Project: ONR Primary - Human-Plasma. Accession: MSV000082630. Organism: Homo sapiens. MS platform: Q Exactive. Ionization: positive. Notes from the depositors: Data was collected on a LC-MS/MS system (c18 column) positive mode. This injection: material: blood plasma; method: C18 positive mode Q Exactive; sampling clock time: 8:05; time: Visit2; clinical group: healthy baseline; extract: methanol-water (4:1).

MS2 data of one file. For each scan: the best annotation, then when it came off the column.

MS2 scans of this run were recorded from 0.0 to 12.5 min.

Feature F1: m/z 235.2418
(95.085,9999) C7H11+; (81.070,7895) C6H9+; (109.101,5092) C8H13+; (123.117,2398) C9H15+; (235.242,2390) C17H31+ (precursor); (67.055,2137) C5H7+; (137.133,857) C10H17+; (83.086,843) C6H11+; (179.107,704); (69.070,617) C5H9+; (57.070,480) C4H9+; (97.101,467) C7H13+; (128.934,436)
Call: Ion formula C17H31+; adduct and structure open. It comes off at 7.0 min.
Structure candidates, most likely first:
- heptadeca-8,10-dien-7-ol, CCCCCCC=CC=CC(O)CCCCCC as [M+H-H2O]+ 0.14
- heptadeca-9,11-dien-8-ol, CCCCCC=CC=CC(O)CCCCCCC as [M+H-H2O]+ 0.14
- heptadeca-7,9-dien-6-ol, CCCCCCCC=CC=CC(O)CCCCC as [M+H-H2O]+ 0.13
- 3Z,6Z,9Z-Heptadecatriene, CCC=CCC=CCC=CCCCCCCC as [M+H]+ 0.08
- not listed 0.51

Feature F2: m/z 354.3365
(97.101,9999) C7H13+; (83.086,9384) C6H11+; (69.070,8061) C5H9+; (95.085,5717) C7H11+; (81.070,5571) C6H9+; (111.117,5517) C8H15+; (57.070,4765) C4H9+; (71.086,4218) C5H11+; (55.055,2995) C4H7+; (109.101,2759) C8H13+; (319.299,2636) C22H39O+; (67.055,2546) C5H7+; (121.101,2174) C9H13+; (354.335,1921) C22H44NO2+ (precursor); (135.117,1711) C10H15+; (123.116,1656) C9H15+; (125.132,1597) C9H17+; (85.101,1540) C6H13+; (161.132,1435); (107.085,1230) C8H11+; (133.101,1187); (137.132,1149) C10H17+; (125.096,1087) C8H13O+; (119.086,1070); (147.117,1003); (149.132,989) C11H17+; (337.310,966) C22H41O2+; (189.164,912)
Call: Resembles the [M+H]+ spectrum of FA 22:1 amide (m/z 338.3417); the precursor differs by +O. Likely C22H43NO2, observed as [M+H]+. Probably an extra oxygen (hydroxylated or oxidized form); the site is not known. The scaffold is a hypothesis. It comes off at 6.6 min.

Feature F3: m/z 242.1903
(242.190,9999) C17H24N+ (precursor); (200.143,2217) C14H18N+; (214.159,1091) C15H20N+
Call: Ion formula C17H24N+; adduct and structure open. It comes off at 5.8 min.

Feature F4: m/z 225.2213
(95.085,9999) C7H11+; (109.101,8022) C8H13+; (81.070,8007) C6H9+; (69.070,5991) C5H9+; (83.086,4533) C6H11+; (67.055,2956) C5H7+; (97.101,2702) C7H13+; (55.055,2617) C4H7+; (57.070,2461) C4H9+; (123.116,2285) C9H15+; (225.221,1099) C15H29O+ (precursor); (207.211,1047) C15H27+; (71.049,948) C4H7O+; (137.133,911) C10H17+; (111.117,805) C8H15+; (84.960,804); (57.034,662) C3H5O+; (92.937,574); (74.937,498)
Call: Ion formula C15H29O+; adduct and structure open. It comes off at 6.3 min.

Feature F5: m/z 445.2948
(271.205,9999) C19H27O+; (253.195,4694) C19H25+; (157.101,2115) C12H13+; (109.101,1144) C8H13+; (121.101,1122) C9H13+; (99.044,920) C5H7O2+; (147.117,839) C11H15+; (197.131,661); (175.112,643) C12H15O+; (95.086,636) C7H11+; (133.102,628) C10H13+; (147.021,614); (69.034,609) C4H5O+; (129.011,529); (145.101,527) C11H13+; (91.912,513); (340.153,498); (139.111,455)
Call: C27H41O5+; most likely C27H40O5 as [M+H]+. No structure assigned. It comes off at 6.1 min.

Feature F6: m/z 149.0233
(149.023,9999) C8H5O3+ (precursor); (121.028,2101) C7H5O2+; (93.070,875); (107.085,847); (121.101,606); (65.039,355) C5H5+; (81.070,171); (105.033,146) C7H5O+
Call: Ion formula C8H5O3+; adduct and structure open. It comes off at 6.1 min.

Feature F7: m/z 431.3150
(97.065,9999) C6H9O+; (395.294,5483) C27H39O2+; (177.127,3615) C12H17O+; (431.315,3398) C27H43O4+ (precursor); (95.086,1770) C7H11+; (367.300,1195) C26H39O+; (109.101,1092) C8H13+; (121.065,1009) C8H9O+; (129.900,931); (421.775,906); (149.096,882) C10H13O+; (121.101,881) C9H13+; (145.102,845) C11H13+; (69.070,768) C5H9+; (269.192,762); (238.231,755); (191.205,731); (209.154,703) C13H21O2+; (66.982,602)
Call: Ion formula C27H43O4+; adduct and structure open. Likely class: Steroids and steroid derivatives. It comes off at 6.2 min.

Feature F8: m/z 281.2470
(81.070,9999) C6H9+; (95.086,7929) C7H11+; (109.101,5229) C8H13+; (57.070,5004) C4H9+; (83.086,4663) C6H11+; (71.086,4167) C5H11+; (67.055,4008) C5H7+; (69.070,3996) C5H9+; (97.101,2607) C7H13+; (107.085,2484) C8H11+; (155.143,2195) C10H19O+; (281.247,2192) C18H33O2+ (precursor); (123.117,2108) C9H15+; (85.101,1881) C6H13+; (121.101,1268) C9H13+; (133.101,1169) C10H13+; (137.132,956) C10H17+; (55.055,950) C4H7+; (245.226,814) C18H29+; (71.050,752) C4H7O+; (111.117,742) C8H15+; (111.080,723) C7H11O+; (263.237,692) C18H31O+; (161.133,681); (93.070,634) C7H9+; (119.085,621) C9H11+; (147.116,591); (63.074,580)
Call: Ion formula C18H33O2+; adduct and structure open. Likely class: Fatty Acyls. It comes off at 6.9 min.

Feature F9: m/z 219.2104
(219.211,9999) C16H27+ (precursor); (121.101,4751) C9H13+; (107.085,4665) C8H11+; (149.133,4155) C11H17+; (135.117,3803) C10H15+; (154.974,2817); (93.070,2793) C7H9+; (81.070,2683) C6H9+; (109.101,1664) C8H13+; (95.086,1514) C7H11+; (67.054,1039) C5H7+; (163.148,1000) C12H19+; (123.117,983) C9H15+; (79.055,953) C6H7+; (69.070,883) C5H9+; (57.070,839) C4H9+; (170.922,737); (97.100,629) C7H13+; (74.951,598)
Call: Ion formula C16H27+; adduct and structure open. It comes off at 6.1 min.

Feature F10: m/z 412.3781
(412.378,9999) C25H50NO3+ (precursor); (312.289,8339) C19H38NO2+; (255.232,6308) C16H31O2+; (102.091,2290) C5H12NO+; (62.060,1487) C2H8NO+; (272.259,1296) C16H34NO2+; (313.292,634); (85.065,551) C5H9O+; (69.034,440) C4H5O+; (123.116,435) C9H15+; (256.235,386); (57.070,357) C4H9+; (81.070,352) C6H9+
Call: C25H50NO3+; most likely C25H49NO3 as [M+H]+. No structure assigned. Likely class: Fatty Acyls. It comes off at 6.4 min.
Structure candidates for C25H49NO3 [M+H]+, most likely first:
- CCCCCCCCCCCCCC(=O)OCCN1C(C)(C)CC(O)CC1(C)C (in silico) 0.18
- not listed 0.82

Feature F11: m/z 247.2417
(247.242,9999) C18H31+ (precursor); (135.116,5864) C10H15+; (121.101,5327) C9H13+; (107.086,4619) C8H11+; (149.132,4111) C11H17+; (93.070,3681) C7H9+; (95.085,3679) C7H11+; (81.070,3095) C6H9+; (124.087,2900); (69.070,2281) C5H9+; (163.148,1478) C12H19+; (177.164,1457) C13H21+; (67.055,1446) C5H7+; (109.101,1286) C8H13+; (79.055,783) C6H7+; (83.086,763) C6H11+; (167.857,622); (113.081,599); (158.818,583); (84.018,549)
Call: Ion formula C18H31+; adduct and structure open. It comes off at 6.8 min.

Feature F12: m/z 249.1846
(249.185,9999) C16H25O2+ (precursor); (193.122,5927) C12H17O2+; (57.070,1100) C4H9+; (93.070,760) C7H9+; (137.060,665) C8H9O2+; (121.101,610) C9H13+; (67.055,516) C5H7+; (73.085,432)
Call: Ion formula C16H25O2+; adduct and structure open. It comes off at 6.3 min.

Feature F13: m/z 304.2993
(304.299,9999) C21H38N+ (precursor); (91.054,5248) C7H7+; (212.237,2189) C14H30N+; (58.066,1979) C3H8N+
Call: Ion formula C21H38N+; adduct and structure open. Likely class: Benzene and substituted derivatives. It comes off at 6.3 min.

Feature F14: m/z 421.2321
(421.232,9999) C18H39NaO7P+ (precursor); (146.982,4170) C2H5NaO4P+; (321.144,3257) C12H27NaO6P+; (221.055,1584) C6H15NaO5P+; (203.044,770) C6H13NaO4P+
Call: C18H39NaO7P+; most likely C18H39O7P as [M+Na]+. No structure assigned. Likely class: Organic phosphoric acids and derivatives. It comes off at 6.6 min.
Structure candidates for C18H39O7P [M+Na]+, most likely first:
- Tri(butoxyethyl)phosphate, CCCCOCCOP(=O)(OCCOCCCC)OCCOCCCC 0.17
- not listed 0.83

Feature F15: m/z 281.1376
(135.080,9999) C9H11O+; (107.085,5742) C8H11+; (69.034,3664) C4H5O+; (57.034,1647) C3H5O+; (83.049,1496) C5H7O+; (61.029,1374) C2H5O2+; (129.055,1059) C6H9O3+; (111.044,1041) C6H7O2+; (85.028,997) C4H5O2+; (119.085,874) C9H11+; (91.039,802) C3H7O3+; (147.065,776) C6H11O4+
Call: Ion formula C15H21O5+; adduct and structure open. It comes off at 5.6 min.
Structure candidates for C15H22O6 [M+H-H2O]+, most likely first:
- Cc1ccc(C2OC(CO)C(O)C(C(O)CO)O2)cc1C 0.27
- Cc1ccc(C2OCC(O)C(C(O)C(O)CO)O2)cc1C 0.09
- Cc1ccc(C2OCC(O)C(C(O)C(O)CO)O2)c(C)c1 0.07
- not listed 0.57

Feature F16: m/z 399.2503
(199.073,9999) C6H16O5P+; (57.070,8193) C4H9+ from *CCCC; (101.096,5034) C6H13O+ from *CCOCCCC; (83.086,3222) C6H11+; (55.055,3051) C4H7+; (299.161,2925) C12H28O6P+ from *OP(=O)(OCCOCCCC)OCCOCCCC; (98.984,1921) H4O4P+; (143.010,1570) C2H8O5P+; (125.000,726) C2H6O4P+; (59.050,690) C3H7O+; (399.251,412) C18H40O7P+ (precursor); (200.076,411)
Call: Tri(butoxyethyl)phosphate, CCCCOCCOP(=O)(OCCOCCCC)OCCOCCCC; C18H39O7P, [M+H]+. No standard was run. Likely class: Organic phosphoric acids and derivatives. It comes off at 6.6 min.
Structure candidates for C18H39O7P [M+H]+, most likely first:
- Tri(butoxyethyl)phosphate, CCCCOCCOP(=O)(OCCOCCCC)OCCOCCCC 0.97
- not listed 0.03

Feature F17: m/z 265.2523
(265.252,9999) C18H33O+ (precursor); (69.070,5585) C5H9+; (83.086,5219) C6H11+; (95.085,4958) C7H11+; (97.101,4519) C7H13+; (81.070,4480) C6H9+; (247.241,4204) C18H31+; (109.101,3342) C8H13+; (135.117,3230) C10H15+; (55.055,2531) C4H7+; (121.101,2386) C9H13+; (67.055,2154) C5H7+; (149.132,2127) C11H17+; (57.070,1666) C4H9+; (111.117,1609) C8H15+; (93.070,1601) C7H9+; (107.085,1595) C8H11+; (163.149,1525) C12H19+; (123.117,1377) C9H15+; (71.086,1360) C5H11+; (79.054,1209) C6H7+; (177.164,1177) C13H21+; (137.132,1141) C10H17+; (151.148,533) C11H19+; (97.065,492) C6H9O+; (191.179,488) C14H23+; (85.101,451) C6H13+; (85.065,396) C5H9O+
Call: [M+H-H2O]+ of FA 18:1, C18H34O2; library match, given at the level the spectrum supports. It comes off at 6.9 min.

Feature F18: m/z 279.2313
(81.070,9999) C6H9+; (95.085,8637) C7H11+; (279.231,7543) C18H31O2+ (precursor); (67.055,7514) C5H7+; (109.101,5947) C8H13+; (123.117,3008) C9H15+; (57.070,2224) C4H9+; (137.133,2130) C10H17+; (107.085,2107) C8H11+; (121.101,1041) C9H13+; (79.054,973) C6H7+; (169.122,970) C10H17O2+; (69.070,948) C5H9+; (131.085,923) C10H11+; (135.116,862) C10H15+; (93.070,862) C7H9+; (80.948,687); (97.101,668) C7H13+; (261.221,658) C18H29O+; (119.085,638) C9H11+; (55.055,600) C4H7+; (149.132,566) C11H17+; (133.102,545) C10H13+; (149.024,507); (149.096,504) C10H13O+; (151.148,469) C11H19+; (147.116,459) C11H15+; (142.114,450)
Call: Ion formula C18H31O2+; adduct and structure open. Likely class: Fatty Acyls. It comes off at 6.8 min.
